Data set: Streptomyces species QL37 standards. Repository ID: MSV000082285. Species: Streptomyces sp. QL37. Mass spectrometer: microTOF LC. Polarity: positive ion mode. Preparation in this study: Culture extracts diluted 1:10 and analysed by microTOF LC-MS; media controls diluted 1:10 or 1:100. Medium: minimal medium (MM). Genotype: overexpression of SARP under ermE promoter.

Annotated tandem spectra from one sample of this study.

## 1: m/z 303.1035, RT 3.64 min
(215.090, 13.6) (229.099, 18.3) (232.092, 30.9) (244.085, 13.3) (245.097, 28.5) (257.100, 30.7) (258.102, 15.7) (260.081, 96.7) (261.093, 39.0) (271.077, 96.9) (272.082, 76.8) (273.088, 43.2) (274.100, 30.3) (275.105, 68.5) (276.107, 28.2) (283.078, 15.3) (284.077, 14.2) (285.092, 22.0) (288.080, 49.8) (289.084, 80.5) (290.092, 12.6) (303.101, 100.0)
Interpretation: Ion formula C20H15O3+; adduct and structure open.
Peaks: 303.101 C20H15O3+ (precursor); 289.084 C19H13O3+ (CH2 lost); 285.092 C20H13O2+ (H2O lost); 275.105 C19H15O2+ (CO lost); 273.088 C19H13O2+ (CH2O lost); 271.077 C19H11O2+ (CH4O lost); 261.093 C18H13O2+ (C2H2O lost); 245.097 C18H13O+ (C2H2O2 lost); 229.099 C18H13+ (C2H2O3 lost)

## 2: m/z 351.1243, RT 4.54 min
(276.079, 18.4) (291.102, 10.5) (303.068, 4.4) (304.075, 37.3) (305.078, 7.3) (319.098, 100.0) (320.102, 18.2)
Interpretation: Ion formula C21H19O5+; adduct and structure open.
Peaks: 319.098 C20H15O4+ (CH4O lost); 303.068 C19H11O4+ (C2H8O lost)

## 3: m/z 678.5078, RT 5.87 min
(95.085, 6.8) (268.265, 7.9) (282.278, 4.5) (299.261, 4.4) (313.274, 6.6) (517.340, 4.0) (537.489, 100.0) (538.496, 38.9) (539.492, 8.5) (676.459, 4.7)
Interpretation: PE 31:0, C36H72NO8P, [M+H]+; phosphatidylethanolamine by its class-specific fragments. Only the total of carbons and double bonds is known.
Peaks: 537.489 C34H65O4+; 313.274 C19H37O3+; 282.278 C18H36NO+; 268.265 C17H34NO+; 95.085 C7H11+

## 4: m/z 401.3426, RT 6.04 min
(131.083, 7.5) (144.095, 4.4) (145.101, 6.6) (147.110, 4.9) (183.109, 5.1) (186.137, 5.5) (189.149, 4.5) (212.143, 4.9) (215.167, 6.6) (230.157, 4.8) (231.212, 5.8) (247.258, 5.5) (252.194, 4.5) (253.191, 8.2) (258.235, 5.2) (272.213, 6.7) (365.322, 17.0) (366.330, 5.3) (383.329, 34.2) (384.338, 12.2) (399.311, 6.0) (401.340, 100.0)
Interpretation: Ion formula C27H45O2+; adduct and structure open.
Peaks: 401.340 C27H45O2+ (precursor); 383.329 C27H43O+ (H2O lost); 365.322 C27H41+ (2 H2O lost); 231.212 C17H27+; 145.101 C11H13+
Candidates for C27H44O2 [M+H]+, with the chance of each: alfacalcidol, C=C1C(=CC=C2CCCC3(C)C2CCC3C(C)CCCC(C)C)CC(O)CC1O 0.31; cholesta-5,7-dien-3beta,25-diol, CC(CCCC(C)(C)O)C1CCC2C3=CC=C4CC(O)CCC4(C)C3CCC21C 0.09; CC(C)CCCC(C)C1CC2OC23C2=CCC4CC(O)CCC4(C)C2CCC13C 0.05; CC(C)CCCC(C)C1CCC2C3=CCC4CC(O)CCC4(C)C34OC4CC21C 0.04; something else 0.51

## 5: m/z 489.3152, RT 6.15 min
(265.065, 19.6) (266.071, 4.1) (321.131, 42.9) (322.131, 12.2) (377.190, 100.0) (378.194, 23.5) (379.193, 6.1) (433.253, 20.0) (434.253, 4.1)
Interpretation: C29H46O4P+; most likely C29H45O4P as [M+H]+. No structure assigned.
Peaks: 433.253 C25H38O4P+ (C4H8 lost); 377.190 C21H30O4P+
Candidates for C29H45O4P [M+H]+, with the chance of each: bis(2,4-ditert-butylphenyl) methyl phosphate, COP(=O)(Oc1ccc(C(C)(C)C)cc1C(C)(C)C)Oc1ccc(C(C)(C)C)cc1C(C)(C)C 0.30; Cc1cc(C(C)(C)C)c(OP(=O)(O)Oc2ccc(C(C)(C)C)cc2C(C)(C)C)c(C(C)(C)C)c1 (in silico) 0.08; something else 0.62
